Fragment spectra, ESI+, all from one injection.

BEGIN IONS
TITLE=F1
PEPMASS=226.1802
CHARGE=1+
69.0702 17 C5H9+
81.0700 39 C6H9+
83.0857 42 C6H11+
95.0855 33 C7H11+
97.1012 23 C7H13+
107.0856 26 C8H11+
121.1012 26 C9H13+
163.1482 41 C12H19+ (CH5NO2 lost)
180.1747 88 C12H22N+ (CH2O2 lost)
226.1802 100 C13H24NO2+ (precursor)
END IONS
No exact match. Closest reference: FA 13:1;O2 ([M+H-H2O]+ 227.1642), shifted by -0.9840 (+HN -O). Ion formula C13H24NO2+. Probably O replaced by NH (such as acid to amide); the site is not known. The formula is firmer than the structure. RT = 5.2 min

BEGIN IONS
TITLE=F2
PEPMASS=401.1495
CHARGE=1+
93.0573 23
107.0603 68 C6H7N2+
109.0759 27 C6H9N2+
110.0600 25
121.0759 20 C7H9N2+
132.0681 39 C8H8N2+•
149.0709 47 C8H9N2O+
150.0787 47 C8H10N2O+•
265.0860 17 C17H13O3+
401.1492 100 C24H21N2O4+ (precursor)
END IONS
Level 3: C24H20N2O4 | [M+H]+ | 2-((8-methyl-2-oxo-4-phenyl-2H-chromen-7-yl)oxy)-N-(pyridin-2-ylmethyl)acetamide or isomer | Cc1c(OCC(=O)NCc2ccccn2)ccc2c(-c3ccccc3)cc(=O)oc12. RT = 5.6 min

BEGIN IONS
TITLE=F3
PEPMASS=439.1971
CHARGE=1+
121.0760 7 C7H9N2+
147.0553 43 C8H7N2O+
175.0504 35 C9H7N2O2+
193.0611 6 C9H9N2O3+
204.0766 14 C10H10N3O2+
217.1333 6 C13H17N2O+
232.1439 6 C13H18N3O+
245.1280 8 C14H17N2O2+
260.1395 100 C14H18N3O2+
288.1343 7 C15H18N3O3+
END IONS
Level 3: C23H26N4O5 | [M+H]+ | O=C1CN(C(=O)NC(CC(C)C)C(=O)NC(C(=O)O)c2ccccc2)c2ccccc2N1 or isomer. RT = 5.1 min

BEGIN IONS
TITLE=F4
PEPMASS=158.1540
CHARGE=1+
57.0703 11 C4H9+
97.0074 2
102.0912 44 C5H12NO+ (C4H8 lost)
106.9919 2
116.1067 1
125.0024 4
158.1539 100 C9H20NO+ (precursor)
END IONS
Likely formula C9H19NO ([M+H]+, ion C9H20NO+). Estimated probability 0.97. RT = 5.9 min

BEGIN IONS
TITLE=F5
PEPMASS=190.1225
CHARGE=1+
56.0499 1
134.0965 1
144.0806 1
146.0597 6 C9H8NO+ (C3H8 lost)
157.0886 1
161.0833 40 C10H11NO+•
162.0913 9 C10H12NO+ (C2H4 lost)
172.1118 37 C12H14N+ (H2O lost)
190.1223 100 C12H16NO+ (precursor)
END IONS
Likely formula C12H15NO ([M+H]+, ion C12H16NO+). Estimated probability 0.89. RT = 5.5 min.
Candidates for C12H15NO [M+H]+, with the chance of each: 3,3-diethyl-2,3-dihydro-1H-indol-2-one, CCC1(CC)C(=O)Nc2ccccc21 (0.17); something else (0.83)

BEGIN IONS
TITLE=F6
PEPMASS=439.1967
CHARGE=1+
121.0759 13 C7H9N2+
147.0551 14 C8H7N2O+
175.0504 14 C9H7N2O2+
203.1183 4 C12H15N2O+
245.1276 6 C14H17N2O2+
246.1236 100 C13H16N3O2+
274.1181 11 C14H16N3O3+
283.3328 3
304.3409 3
358.2558 3
END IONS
[M+H]+ of C23H26N4O5; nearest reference CC(C)C(NC(=O)N1CC(=O)Nc2ccccc21)C(=O)NC(Cc1ccccc1)C(=O)O, or a close isomer. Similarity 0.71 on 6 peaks. RT = 5.5 min

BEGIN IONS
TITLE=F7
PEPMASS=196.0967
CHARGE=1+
121.0646 7 C8H9O+ (C2H5NO2 lost)
123.0804 10 C8H11O+ (C2H3NO2 lost)
136.0520 6
139.0753 15 C8H11O2+ (C2H3NO lost)
146.0598 6 C9H8NO+ (CH6O2 lost)
147.0677 32 C9H9NO+•
163.0626 24 C9H9NO2+•
169.0856 8 C9H13O3+ (HCN lost)
178.0861 100 C10H12NO2+ (H2O lost)
196.0965 86 C10H14NO3+ (precursor)
END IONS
Composition C10H14NO3+; not identified further. Estimated probability 0.98. RT = 5.8 min.
Candidates for C10H13NO3 [M+H]+, with the chance of each: COc1cc(C=NO)c(OC)cc1C (0.14); (2,4,6-trimethoxyphenyl)methanimine, COc1cc(OC)c(C=N)c(OC)c1 (0.04); COc1cc2c(cc1OC)C(O)NC2 (in silico) (0.03); something else (0.79)

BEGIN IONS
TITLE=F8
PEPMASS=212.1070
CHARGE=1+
91.0542 100 C7H7+
105.0335 18 C7H5O+
134.0599 2
212.1069 17 C14H14NO+ (precursor)
END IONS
Composition C14H14NO+; not identified further. Estimated probability 1.00. RT = 5.2 min

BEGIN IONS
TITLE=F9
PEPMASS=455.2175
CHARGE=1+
107.0607 3
109.0761 39 C6H9N2+
149.0710 100 C8H9N2O+
231.0651 37 C13H11O4+
287.1280 15 C17H19O4+
321.1251 3
377.1841 5
395.1967 33 C23H27N2O4+ (C2H4O2 lost)
423.1916 4
455.2171 4 C25H31N2O6+ (precursor)
END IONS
Composition C25H31N2O6+; not identified further. Estimated probability 1.00. RT = 5.3 min

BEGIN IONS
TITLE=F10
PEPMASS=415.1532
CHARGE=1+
128.0260 23 C6H7ClN+
148.0755 20 C9H10NO+
160.0753 10 C10H10NO+
191.1176 45 C11H15N2O+
217.0970 51 C12H13N2O2+
234.1234 100 C12H16N3O2+
235.1079 34 C12H15N2O3+
246.1236 57 C13H16N3O2+
288.1342 59 C15H18N3O3+
415.1496 10 C21H24ClN4O3+ (precursor)
END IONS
C21H23ClN4O3, [M+H]+: O=C(CCNC(=O)N1CC2CC(C1)c1cccc(=O)n1C2)Nc1cccc(Cl)c1 or an isomer (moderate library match). RT = 5.2 min

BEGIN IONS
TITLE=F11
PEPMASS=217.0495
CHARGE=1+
145.0649 1 C10H9O+ (C2O3 lost)
146.0597 3
160.0758 5
161.0957 6
173.0600 3 C11H9O2+ (CO2 lost)
174.0314 1
174.0910 4
189.1019 4
202.0258 33 C11H6O4+•
217.0495 100 C12H9O4+ (precursor)
END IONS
Likely formula C12H8O4 ([M+H]+, ion C12H9O4+). Estimated probability 0.95. RT = 5.5 min.
Candidates for C12H8O4 [M+H]+, with the chance of each: 4-methoxyfuro[2,3-f]chromen-7-one, COc1cc2oc(=O)ccc2c2occc12 (0.13); Isobergaptene, COc1cc2occc2c2oc(=O)ccc12 (0.08); Bergapten, COc1c2ccoc2cc2oc(=O)ccc12 (0.08); 4-methoxyfuro[2,3-h]chromen-2-one, COc1cc(=O)oc2c1ccc1occc12 (0.06); 4-methoxyfuro[2,3-g]chromen-6-one, COc1c2ccoc2cc2ccc(=O)oc12 (0.03); something else (0.62)

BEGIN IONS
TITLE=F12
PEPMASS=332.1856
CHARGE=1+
162.0549 28 C9H8NO2+
174.0547 11 C10H8NO2+
188.0704 85 C11H10NO2+
214.0856 4
216.1011 6 C13H14NO2+
228.1020 5 C14H14NO2+
242.1177 8 C15H16NO2+ (C4H10O2 lost)
296.1638 13 C19H22NO2+ (2 H2O lost)
314.1747 100 C19H24NO3+ (H2O lost)
332.1848 28 C19H26NO4+ (precursor)
END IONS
Composition C19H26NO4+; not identified further. Likely class: Quinolines and derivatives. Estimated probability 1.00. RT = 5.8 min

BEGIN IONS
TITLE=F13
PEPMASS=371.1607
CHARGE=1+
109.0760 70 C6H9N2+
149.0710 100 C8H9N2O+
179.0339 36 C9H7O4+
235.0966 16 C13H15O4+
269.0927 10 C15H13N2O3+
297.0875 29 C16H13N2O4+ (C4H10O lost)
325.1544 11 C19H21N2O3+ (CH2O2 lost)
343.1659 29 C19H23N2O4+ (CO lost)
353.1495 97 C20H21N2O4+ (H2O lost)
371.1613 27 C20H23N2O5+ (precursor)
END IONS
Formula C20H22N2O5 ([M+H]+), rings plus double bonds: 11. No structure assigned. RT = 5.3 min

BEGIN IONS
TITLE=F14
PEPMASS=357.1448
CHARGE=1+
95.0606 12 C5H7N2+
107.0603 44 C6H7N2+
135.0552 36 C7H7N2O+
136.0630 11 C7H8N2O+•
151.0393 12 C8H7O3+
179.0342 40 C9H7O4+
235.0968 12 C13H15O4+
273.0872 100 C14H13N2O4+ (C5H8O lost)
329.1495 84 C18H21N2O4+ (CO lost)
357.1443 99 C19H21N2O5+ (precursor)
END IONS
Formula C19H20N2O5 ([M+H]+), rings plus double bonds: 11. No structure assigned. RT = 5.4 min

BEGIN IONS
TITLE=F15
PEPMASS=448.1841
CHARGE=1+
148.0756 3 C9H10NO+
159.0416 17 C8H6F3+
160.0755 4 C10H10NO+
174.0916 2
189.1020 3 C11H13N2O+
191.1178 20 C11H15N2O+
227.1179 2 C14H15N2O+
245.1284 73 C14H17N2O2+
273.1232 100 C15H17N2O3+
448.1907 2
END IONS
[M+H]+ of C23H24F3N3O3; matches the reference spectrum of O=C(CCC(=O)N1CC2CC(C1)c1cccc(=O)n1C2)NCc1cccc(C(F)(F)F)c1. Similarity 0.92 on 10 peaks. RT = 5.3 min

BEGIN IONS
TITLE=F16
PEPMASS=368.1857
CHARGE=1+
93.0698 27 C7H9+
121.1011 67 C9H13+
136.1124 29 C9H14N+
137.1197 37
138.1275 46 C9H16N+
150.1278 41 C10H16N+
179.1304 74 C11H17NO+•
203.0700 18 C12H11O3+
248.0915 21 C13H14NO4+
368.1867 100 C22H26NO4+ (precursor)
END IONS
Composition C22H26NO4+; not identified further. Likely class: Coumarins and derivatives. Estimated probability 0.99. RT = 5.7 min

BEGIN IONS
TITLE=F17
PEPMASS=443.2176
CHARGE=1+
82.0653 51
110.0599 6 C6H8NO+
112.0755 7 C6H10NO+
124.0754 7 C7H10NO+
127.0865 53 C6H11N2O+
141.1021 20 C7H13N2O+
169.0970 100 C8H13N2O2+
259.0586 6
387.1551 81 C20H23N2O6+ (C4H8 lost)
443.2180 15 C24H31N2O6+ (precursor)
END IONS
C24H30N2O6, [M+H]+: c12c(OCC(=O)N3CCC(C(N)=O)CC3)cc3c(c1oc(=O)c(C)c2C)CCC(C)(C)O3 or an isomer (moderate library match). RT = 5.9 min

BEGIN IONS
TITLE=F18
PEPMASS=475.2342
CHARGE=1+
126.0912 2
128.1068 5 C7H14NO+
288.0900 2
303.1129 16 C19H15N2O2+
321.1232 37 C19H17N2O3+
349.1183 26 C20H17N2O4+
360.1343 23 C21H18N3O3+
373.1421 2
388.1655 100 C23H22N3O3+ (C4H9NO lost)
475.2339 65 C27H31N4O4+ (precursor)
END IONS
Likely formula C27H30N4O4 ([M+H]+, ion C27H31N4O4+). Likely class: Harmala alkaloids. Estimated probability 1.00. RT = 5.1 min.
Candidates for C27H30N4O4 [M+H]+, with the chance of each: COc1ccc(OC)c(-c2nc(C(=O)NCCCN3CCOCC3)cc3c2[nH]c2ccccc23)c1 (0.30); COc1ccc(-c2[nH]c(C(=O)NCCCN3CCOCC3)cc3c4ccccc4nc2-3)cc1OC (0.27); COc1cccc(-c2nc(C(=O)NCCCN3CCOCC3)cc3c2[nH]c2ccccc23)c1OC (0.04); something else (0.39)

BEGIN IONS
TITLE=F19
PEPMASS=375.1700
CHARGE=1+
103.0541 8 C8H7+
106.0650 8 C7H8N+
107.0603 39 C6H7N2+
109.0759 51 C6H9N2+
110.0599 17 C6H8NO+
135.0915 43 C8H11N2+
163.0864 100 C9H11N2O+
164.0943 23 C9H12N2O+•
239.1064 21 C16H15O2+
375.1699 69 C23H23N2O3+ (precursor)
END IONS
Likely formula C23H22N2O3 ([M+H]+, ion C23H23N2O3+). Estimated probability 0.98. RT = 5.7 min

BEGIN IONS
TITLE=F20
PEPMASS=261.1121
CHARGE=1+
131.0490 12 C9H7O+
159.0441 4
161.0597 2
175.0388 1
177.0547 2
187.0380 2
189.0544 100 C11H9O3+ (C4H8O lost)
201.0547 2
243.1015 12 C15H15O3+ (H2O lost)
261.1107 6 C15H17O4+ (precursor)
END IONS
Composition C15H17O4+; not identified further. Estimated probability 1.00. RT = 6.0 min.
Candidates, with the chance of each: Meranzin, COc1ccc2ccc(=O)oc2c1CC(O)C(C)(C)O as [M+H-H2O]+ (0.30); Isomeranzin, COc1ccc2ccc(=O)oc2c1CC(=O)C(C)C as [M+H]+ (0.16); Meranzin, COc1ccc2ccc(=O)oc2c1CC1OC1(C)C as [M+H]+ (0.14); something else (0.40)

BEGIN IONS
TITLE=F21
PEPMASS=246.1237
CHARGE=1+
100.0756 2
119.0605 8 C7H7N2+
121.0760 50 C7H9N2+
147.0552 100 C8H7N2O+ (C5H9NO lost)
149.0704 2
175.0502 30 C9H7N2O2+ (C4H9N lost)
175.1227 2
193.0608 9
218.1289 3
246.1236 55 C13H16N3O2+ (precursor)
END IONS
Composition C13H16N3O2+; not identified further. Likely class: Carboxylic acids and derivatives. Estimated probability 0.99. RT = 5.5 min

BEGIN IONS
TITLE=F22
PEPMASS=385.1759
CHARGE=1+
109.0760 71 C6H9N2+
110.0599 6 C6H8NO+
133.0282 59 C8H5O2+
149.0708 85 C8H9N2O+
179.0338 25 C9H7O4+
235.0968 19 C13H15O4+
269.0920 12 C15H13N2O3+
325.1543 17 C19H21N2O3+ (C2H4O2 lost)
343.1652 100 C19H23N2O4+ (C2H2O lost)
385.1744 9 C21H25N2O5+ (precursor)
END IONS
Likely formula C21H24N2O5 ([M+H]+, ion C21H25N2O5+). Estimated probability 0.96. RT = 5.9 min

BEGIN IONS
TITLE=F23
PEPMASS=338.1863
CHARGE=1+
103.0542 1 C8H7+
120.0807 54 C8H10N+ phenylalanine immonium
131.0490 1 C9H7O+
148.0753 5 C9H10NO+
191.1176 100 C11H15N2O+
219.1130 7 C12H15N2O2+
321.1606 2 C20H21N2O2+ (NH3 lost)
338.1859 51 C20H24N3O2+ (precursor)
END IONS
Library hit: C1C2CN(C(=O)C(N)Cc3ccccc3)CC1c1cccc(=O)n1C2; C20H23N3O2; [M+H]+. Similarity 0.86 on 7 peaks. RT = 5.9 min

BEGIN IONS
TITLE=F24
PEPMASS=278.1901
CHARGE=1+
84.0808 11 C5H10N+
91.0542 42 C7H7+ benzyl/tropylium
105.0698 33 C8H9+
117.0697 31 C9H9+
155.0854 9 C12H11+
191.0852 16 C15H11+ (C5H13N lost)
205.1010 7 C16H13+ (C4H11N lost)
218.1088 8 C17H14+•
233.1324 43 C18H17+ (C2H7N lost)
278.1901 100 C20H24N+ (precursor)
END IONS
Amitriptyline, C20H23N, [M+H]+, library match (level 2). SMILES CN(C)CCC=C1c2ccccc2CCc2ccccc21. RT = 5.6 min

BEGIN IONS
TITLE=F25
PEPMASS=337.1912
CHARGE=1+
91.0543 27 C7H7+
119.0855 24 C9H11+
148.0756 17 C9H10NO+
191.1178 100 C11H15N2O+
337.1909 78 C21H25N2O2+ (precursor)
END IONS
Composition C21H25N2O2+; not identified further. Estimated probability 1.00. RT = 5.2 min

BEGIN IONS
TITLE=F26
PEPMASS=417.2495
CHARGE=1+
70.0654 98
112.0756 48 C6H10NO+
121.0647 79 C8H9O+
138.0912 15 C8H12NO+
155.1177 12 C8H15N2O+
183.1127 28 C9H15N2O2+
209.1283 39 C11H17N2O2+
280.1654 7 C14H22N3O3+
320.1966 48 C17H26N3O3+ (C5H7NO lost)
417.2494 100 C22H33N4O4+ (precursor)
END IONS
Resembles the [M+H]+ spectrum of a known compound (COc1ccccc1CNC(=O)C(C)NC(=O)C1CCN(C(=O)C(N)C(C)C)CC1, m/z 419.2653); the precursor differs by -H2. Ion C22H33N4O4+, neutral C22H32N4O4. The formula is firmer than the structure. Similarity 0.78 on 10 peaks. RT = 5.5 min

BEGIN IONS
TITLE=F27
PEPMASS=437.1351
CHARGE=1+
56.0499 7 C3H6N+
130.0650 8 C9H8N+
148.0755 18 C9H10NO+
191.0696 8
213.0998 60
217.0859 8
256.1050 16 C12H15N3NaO2+
262.1067 8
316.1187 17 C15H20ClN3NaO+
437.1345 100 C21H23ClN4NaO3+ (precursor)
END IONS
O=C(CCNC(=O)N1CC2CC(C1)c1cccc(=O)n1C2)Nc1cccc(Cl)c1 or a close isomer (C21H23ClN4O3, [M+Na]+). This ion alone may not settle the call. Estimated probability 0.93. RT = 5.2 min

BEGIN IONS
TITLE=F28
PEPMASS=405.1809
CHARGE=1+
107.0603 29 C6H7N2+
109.0760 36 C6H9N2+
110.0602 12 C6H8NO+
133.0646 12 C9H9O+
135.0915 40 C8H11N2+
163.0865 100 C9H11N2O+
164.0941 15 C9H12N2O+•
243.1014 13 C15H15O3+
269.1171 12 C17H17O3+
405.1806 59 C24H25N2O4+ (precursor)
END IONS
Likely formula C24H24N2O4 ([M+H]+, ion C24H25N2O4+). Estimated probability 0.93. RT = 5.8 min

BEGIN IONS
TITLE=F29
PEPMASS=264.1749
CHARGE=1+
70.0654 17 C4H8N+
91.0542 77 C7H7+ benzyl/tropylium
105.0699 75 C8H9+
117.0698 64 C9H9+
155.0855 22 C12H11+
191.0855 32 C15H11+ (C4H11N lost)
218.1093 15 C17H14+•
219.1740 16
233.1325 100 C18H17+ (CH5N lost)
264.1747 98 C19H22N+ (precursor)
END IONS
C19H21N, seen as [M+H]+. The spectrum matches Nortriptyline, CNCCC=C1c2ccccc2CCc2ccccc21 (MSI level 2). RT = 5.4 min

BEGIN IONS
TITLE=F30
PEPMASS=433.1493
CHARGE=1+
136.0521 8
151.0752 67 C9H11O2+
179.0697 17 C10H11O3+
209.0807 100 C11H13O4+
315.0823 5
359.1131 31 C19H19O7+ (C3H6O2 lost)
373.1248 7
374.1352 8
405.1551 13 C21H25O8+ (CO lost)
433.1437 28
END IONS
Best ion formula, uncertain: C22H25O9+. Estimated probability 0.66. RT = 5.7 min

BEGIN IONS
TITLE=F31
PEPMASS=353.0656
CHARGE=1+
164.0474 2
178.0253 3 C9H6O4+•
179.0339 23 C9H7O4+
192.0417 5 C10H8O4+•
208.0369 2
295.0964 4
310.0467 4 C17H10O6+•
335.1264 4
338.0421 14 C18H10O7+•
353.0654 100 C19H13O7+ (precursor)
END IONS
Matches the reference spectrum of Daphnoretin. Formula C19H12O7, ion [M+H]+, structure c1(OC)cc2cc(Oc3ccc4ccc(=O)oc4c3)c(=O)oc2cc1O. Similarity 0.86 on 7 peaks. RT = 5.2 min

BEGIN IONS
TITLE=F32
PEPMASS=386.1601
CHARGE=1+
82.0652 18
84.0809 8
112.0755 22 C6H10NO+
126.0912 8 C7H12NO+
128.0705 81 C6H10NO2+
130.0863 33 C6H12NO2+
142.0864 23 C7H12NO2+
201.0906 19 C13H13O2+
229.0855 34 C14H13O3+
386.1595 100 C21H24NO6+ (precursor)
END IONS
[M+H]+ of C21H23NO6; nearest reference Cc1c(OCC(=O)N2CCC(C(=O)O)CC2)ccc2c3c(c(=O)oc12)CCC3, or a close isomer. RT = 5.1 min

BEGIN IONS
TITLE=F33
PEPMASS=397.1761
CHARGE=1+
72.0966 2
160.8381 3
162.0550 80 C9H8NO2+
165.2162 3
204.0656 100 C11H10NO3+
216.1134 4
315.8613 2
351.9818 2
355.1642 5 C20H23N2O4+ (C2H2O lost)
END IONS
Likely formula C22H24N2O5 ([M+H]+, ion C22H25N2O5+). Estimated probability 0.92. RT = 5.3 min

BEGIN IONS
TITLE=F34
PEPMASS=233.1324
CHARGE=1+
91.0542 50 C7H7+
105.0699 26 C8H9+
117.0698 19 C9H9+
155.0854 10 C12H11+ (C6H6 lost)
178.0778 5
191.0854 12 C15H11+ (C3H6 lost)
204.0935 6 C16H12+•
205.1012 10 C16H13+ (C2H4 lost)
218.1089 15 C17H14+•
233.1324 100 C18H17+ (precursor)
END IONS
Composition C18H17+; not identified further. Estimated probability 1.00. RT = 5.5 min

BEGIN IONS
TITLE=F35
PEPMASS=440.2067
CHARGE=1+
95.0853 24 C7H11+
103.0540 33 C8H7+
121.0649 86 C8H9O+
126.0309 27 C6H6O3+•
135.0437 34 C8H7O2+
163.0390 100 C9H7O3+
213.0543 23 C13H9O3+
228.0772 60 C14H12O3+•
255.1017 32 C16H15O3+
283.0956 29 C17H15O4+
END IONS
Likely formula C25H29NO6 ([M+H]+, ion C25H30NO6+). Estimated probability 0.92. RT = 6.0 min

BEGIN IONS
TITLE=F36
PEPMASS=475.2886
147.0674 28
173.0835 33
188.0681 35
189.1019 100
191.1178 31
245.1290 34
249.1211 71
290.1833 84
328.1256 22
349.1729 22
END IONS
Unknown. RT = 5.7 min

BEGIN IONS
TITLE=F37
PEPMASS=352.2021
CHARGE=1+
146.0599 12 C9H8NO+
148.0755 10 C9H10NO+
160.0755 28 C10H10NO+
162.0912 6 C10H12NO+
174.0918 8 C11H12NO+
189.1021 32 C11H13N2O+
191.1175 23 C11H15N2O+
217.0971 100 C12H13N2O2+
235.1076 25
352.2018 81 C21H26N3O2+ (precursor)
END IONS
Level 3: C21H25N3O2 | [M+H]+ | C1C2CN(C(=O)Nc3ccc(C(C)C)cc3)CC1c1cccc(=O)n1C2 or isomer. RT = 5.5 min

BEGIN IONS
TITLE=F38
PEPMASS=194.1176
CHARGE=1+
58.0655 17 C3H8N+
59.0733 1
107.0490 3 C7H7O+ (C4H9NO lost)
113.1348 1
135.0439 60 C8H7O2+ (C3H9N lost)
175.0387 1
194.1173 100 C11H16NO2+ (precursor)
END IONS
Composition C11H16NO2+; not identified further. Estimated probability 1.00. RT = 5.5 min

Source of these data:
MS platform: Q Exactive
Preparation in this study: Natural product library mixture, with and without UV exposure, analysed by LC-MS on a Q Exactive.
Treatment: UV light exposure
Material: natural products mixture
Study: NIH Natural products mixture exposed to UV light
Tags: Natural Products
